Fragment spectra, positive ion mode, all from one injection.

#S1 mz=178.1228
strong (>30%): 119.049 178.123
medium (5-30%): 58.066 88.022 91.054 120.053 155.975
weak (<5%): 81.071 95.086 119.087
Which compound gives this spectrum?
Composition C11H16NO+; not identified further. tR 4.9 min.
Ranked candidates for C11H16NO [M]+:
  (3-formylphenyl)methyl-trimethylazanium, C[N+](C)(C)Cc1cccc(C=O)c1, p=28%
  (2-formylphenyl)methyl-trimethylazanium, C[N+](C)(C)Cc1ccccc1C=O, p=27%
  trimethyl(phenacyl)azanium, C[N+](C)(C)CC(=O)c1ccccc1, p=16%
  (4-formylphenyl)methyl-trimethylazanium, C[N+](C)(C)Cc1ccc(C=O)cc1, p=4%
  something else, p=25%
Assigned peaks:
  58.066 C3H8N+
  81.071 C6H9+
  91.054 C7H7+
  95.086 C7H11+
  119.049 C8H7O+
  178.123 precursor

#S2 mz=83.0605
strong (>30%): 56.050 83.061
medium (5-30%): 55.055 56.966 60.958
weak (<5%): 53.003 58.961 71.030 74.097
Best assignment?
C4H7N2+; most likely C4H6N2 as [M+H]+. No structure assigned. Likely class: Azoles. tR 5.0 min.
Ranked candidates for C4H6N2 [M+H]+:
  Fomepizole, Cc1cn[nH]c1, p=63%
  4-methylimidazole, Cc1cnc[nH]1, p=5%
  something else, p=32%
Assigned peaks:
  56.050 C3H6N+
  83.061 precursor

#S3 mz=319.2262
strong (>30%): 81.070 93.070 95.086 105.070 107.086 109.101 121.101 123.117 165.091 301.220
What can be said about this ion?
Composition C20H31O3+; not identified further. tR 5.1 min.
Assigned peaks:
  81.070 C6H9+
  93.070 C7H9+
  95.086 C7H11+
  105.070 C8H9+
  107.086 C8H11+
  109.101 C8H13+
  121.101 C9H13+
  123.117 C9H15+
  165.091 C10H13O2+

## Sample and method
Species: Mus musculus
Acquired on: Q-Exactive
Preparation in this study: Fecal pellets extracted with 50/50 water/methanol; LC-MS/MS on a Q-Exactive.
Sample metadata: material: feces; genotype: LDLR knockout; latitude and longitude as deposited: 32.84 N, 117.26 W; medium: high-fat diet; extract: 50/50 water/methanol; treatment: room air control; setting: On counter; time: collection 9; dose: 8 weeks; cage: 3
Project: Mouse Fecal Metabolites
Repository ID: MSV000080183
